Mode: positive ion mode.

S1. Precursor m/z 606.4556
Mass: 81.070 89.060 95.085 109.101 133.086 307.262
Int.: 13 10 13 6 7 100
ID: Ion C32H64NO9+, likely [M+NH4]+ of C32H60O9; structure open. Class: Fatty Acyls. Confidence 0.90. RT 6.4 min.
Peak formulas, by exact mass: 81.070 C6H9+ | 95.085 C7H11+ | 109.101 C8H13+ | 307.262 C20H35O2+
Chance of each structure for C32H60O9 [M+NH4]+: CCCCCC=CCC=CCCCCCCCC(=O)OCCOCCOCCOCCOCCOCCOCCO (in silico) (18%) | not listed (82%)

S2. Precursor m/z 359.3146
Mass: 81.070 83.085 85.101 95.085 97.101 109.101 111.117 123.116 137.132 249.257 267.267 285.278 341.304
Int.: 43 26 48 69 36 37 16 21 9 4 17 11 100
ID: Level 3: C21H42O4 | [M+H]+ | MG 18:0 or isomer. Belongs to monoacylglycerol. RT 6.9 min.
Peak formulas, by exact mass: 81.070 C6H9+ | 83.085 C6H11+ | 85.101 C6H13+ | 95.085 C7H11+ | 97.101 C7H13+ | 109.101 C8H13+ | 111.117 C8H15+ | 123.116 C9H15+ | 137.132 C10H17+ | 249.257 C18H33+ | 267.267 C18H35O+ | 285.278 C18H37O2+ | 341.304 C21H41O3+

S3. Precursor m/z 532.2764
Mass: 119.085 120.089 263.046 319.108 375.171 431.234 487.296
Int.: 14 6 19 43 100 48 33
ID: Unassigned. RT 6.5 min.

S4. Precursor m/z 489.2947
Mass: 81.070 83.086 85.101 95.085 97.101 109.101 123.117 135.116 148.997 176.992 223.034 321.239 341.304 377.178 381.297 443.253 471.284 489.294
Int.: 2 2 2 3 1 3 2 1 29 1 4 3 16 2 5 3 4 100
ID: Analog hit: LPA 18:0 | [M+Na]+ | delta +28.0313 | +C2H4. Formula C23H47O7P, [M+Na]+. Suggests C2H4 more (chain two carbons longer, or two methyls). The link is tentative. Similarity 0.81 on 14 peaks. RT 6.8 min.
Peak formulas, by exact mass: 81.070 C6H9+ | 83.086 C6H11+ | 85.101 C6H13+ | 95.085 C7H11+ | 97.101 C7H13+ | 109.101 C8H13+ | 123.117 C9H15+ | 148.997 C2H7NaO4P+ | 176.992 C3H7NaO5P+ | 223.034 C5H13NaO6P+ | 341.304 C21H41O3+ | 443.253 C21H41NaO6P+ | 471.284 C23H45NaO6P+ | 489.294 precursor

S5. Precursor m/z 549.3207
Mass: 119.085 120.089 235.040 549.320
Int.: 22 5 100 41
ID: Not annotated. RT 6.5 min.

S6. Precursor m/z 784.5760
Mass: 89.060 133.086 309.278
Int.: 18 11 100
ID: Ion C40H82NO13+, likely [M+NH4]+ of C40H78O13; structure open. Confidence 0.98. RT 6.7 min.
Peak formulas, by exact mass: 89.060 C4H9O2+ | 133.086 C6H13O3+ | 309.278 C20H37O2+
Chance of each structure for C40H78O13 [M+NH4]+: CCCCCCCCC=CCCCCCCCC(=O)OCCOCCOCCOCCOCCOCCOCCOCCOCCOCCOCCO (in silico) (20%) | not listed (80%)

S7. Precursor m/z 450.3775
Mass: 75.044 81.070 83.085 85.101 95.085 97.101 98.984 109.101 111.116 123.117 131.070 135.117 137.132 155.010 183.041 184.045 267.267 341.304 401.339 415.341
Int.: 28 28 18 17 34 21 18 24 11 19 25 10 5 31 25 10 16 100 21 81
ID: Ion C24H52NO6+, likely [M+NH4]+ of C24H48O6; structure open. Class: Glycerolipids. Confidence 0.97. RT 6.6 min.
Peak formulas, by exact mass: 75.044 C3H7O2+ | 81.070 C6H9+ | 83.085 C6H11+ | 85.101 C6H13+ | 95.085 C7H11+ | 97.101 C7H13+ | 109.101 C8H13+ | 111.116 C8H15+ | 123.117 C9H15+ | 131.070 C6H11O3+ | 135.117 C10H15+ | 137.132 C10H17+ | 341.304 C21H41O3+ | 415.341 C24H47O5+
Chance of each structure for C24H48O6 [M+NH4]+: 3-(2,3-Dihydroxypropoxy)-2-hydroxypropyl stearate, CCCCCCCCCCCCCCCCCC(=O)OCC(O)COCC(O)CO (49%) | CCCCCCCCCCCCCCCCCC(=O)OC(CO)COCC(O)CO (9%) | CC(C)CCCCCCCCCCCCCCC(=O)OCC(O)COCC(O)CO (7%) | [2-(2,3-dihydroxypropoxy)-3-hydroxypropyl] octadecanoate, CCCCCCCCCCCCCCCCCC(=O)OCC(CO)OCC(O)CO (4%) | not listed (31%)

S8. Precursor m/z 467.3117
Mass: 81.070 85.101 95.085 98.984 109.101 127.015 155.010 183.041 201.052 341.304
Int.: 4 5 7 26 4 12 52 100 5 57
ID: Ion C23H48O7P+, likely [M+H]+ of C23H47O7P; structure open. Class: Glycerophospholipids. Confidence 0.93. RT 6.7 min.
Peak formulas, by exact mass: 81.070 C6H9+ | 85.101 C6H13+ | 95.085 C7H11+ | 98.984 H4O4P+ | 109.101 C8H13+ | 127.015 C2H8O4P+ | 155.010 C3H8O5P+ | 183.041 C5H12O5P+ | 201.052 C5H14O6P+ | 341.304 C21H41O3+
Chance of each structure for C23H47O7P [M+H]+: CCCCCCCCCCCCCCCCCC(=O)OCC(O)COP(=O)(O)OCC (in silico) (20%) | not listed (80%)

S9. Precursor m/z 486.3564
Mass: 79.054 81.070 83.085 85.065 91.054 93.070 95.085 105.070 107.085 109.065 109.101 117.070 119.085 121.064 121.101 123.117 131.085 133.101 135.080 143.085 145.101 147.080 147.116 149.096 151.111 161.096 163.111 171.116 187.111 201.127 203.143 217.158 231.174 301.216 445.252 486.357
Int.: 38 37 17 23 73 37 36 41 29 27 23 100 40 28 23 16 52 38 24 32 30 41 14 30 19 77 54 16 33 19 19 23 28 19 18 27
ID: Tentative composition C30H48NO4+. Confidence 0.74. RT 6.8 min.
Peak formulas, by exact mass: 79.054 C6H7+ | 81.070 C6H9+ | 83.085 C6H11+ | 85.065 C5H9O+ | 91.054 C7H7+ | 93.070 C7H9+ | 95.085 C7H11+ | 105.070 C8H9+ | 107.085 C8H11+ | 109.065 C7H9O+ | 109.101 C8H13+ | 117.070 C9H9+ | 119.085 C9H11+ | 121.064 C8H9O+ | 121.101 C9H13+ | 123.117 C9H15+ | 131.085 C10H11+ | 133.101 C10H13+ | 135.080 C9H11O+ | 143.085 C11H11+ | 145.101 C11H13+ | 147.080 C10H11O+ | 147.116 C11H15+ | 149.096 C10H13O+ | 151.111 C10H15O+ | 161.096 C11H13O+ | 163.111 C11H15O+ | 171.116 C13H15+ | 187.111 C13H15O+ | 201.127 C14H17O+ | 203.143 C14H19O+ | 217.158 C15H21O+ | 231.174 C16H23O+ | 301.216 C20H29O2+ | 486.357 precursor

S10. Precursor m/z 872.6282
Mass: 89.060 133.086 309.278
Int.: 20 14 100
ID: Ion C44H90NO15+, likely [M+NH4]+ of C44H86O15; structure open. Confidence 0.93. RT 6.6 min.
Peak formulas, by exact mass: 89.060 C4H9O2+ | 133.086 C6H13O3+ | 309.278 C20H37O2+
Chance of each structure for C44H86O15 [M+NH4]+: CCCCCCCCC=CCCCCCCCC(=O)OCCOCCOCCOCCOCCOCCOCCOCCOCCOCCOCCOCCOCCO (in silico) (20%) | not listed (80%)

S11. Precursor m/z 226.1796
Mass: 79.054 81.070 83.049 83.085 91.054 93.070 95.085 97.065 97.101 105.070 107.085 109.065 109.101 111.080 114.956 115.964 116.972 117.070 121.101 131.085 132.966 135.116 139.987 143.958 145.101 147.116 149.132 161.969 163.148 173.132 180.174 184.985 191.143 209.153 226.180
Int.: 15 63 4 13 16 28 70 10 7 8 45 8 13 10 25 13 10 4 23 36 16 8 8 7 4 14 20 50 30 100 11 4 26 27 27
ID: Ion C13H24NO2+, likely [M+H]+ of C13H23NO2; structure open. Confidence 0.74. RT 6.6 min.
Peak formulas, by exact mass: 79.054 C6H7+ | 81.070 C6H9+ | 83.049 C5H7O+ | 83.085 C6H11+ | 91.054 C7H7+ | 93.070 C7H9+ | 95.085 C7H11+ | 97.065 C6H9O+ | 97.101 C7H13+ | 105.070 C8H9+ | 107.085 C8H11+ | 109.065 C7H9O+ | 109.101 C8H13+ | 111.080 C7H11O+ | 117.070 C9H9+ | 121.101 C9H13+ | 131.085 C10H11+ | 135.116 C10H15+ | 145.101 C11H13+ | 147.116 C11H15+ | 149.132 C11H17+ | 163.148 C12H19+ | 173.132 C13H17+ | 180.174 C12H22N+ | 191.143 C13H19O+ | 209.153 C13H21O2+ | 226.180 precursor

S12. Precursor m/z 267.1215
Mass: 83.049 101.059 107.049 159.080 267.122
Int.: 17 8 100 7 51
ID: The ion is C14H19O5+. Confidence 0.99. RT 6.4 min.
Peak formulas, by exact mass: 83.049 C5H7O+ | 101.059 C5H9O2+ | 107.049 C7H7O+ | 159.080 C11H11O+ | 267.122 precursor

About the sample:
Sample origin: Homo sapiens
Mass spectrometer: Q Exactive
Method: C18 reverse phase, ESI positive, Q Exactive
Clinical group: no disease reported
Extract: methanol-water (1:1)
Material: tooth powder
Title: phase2 1000 teeth
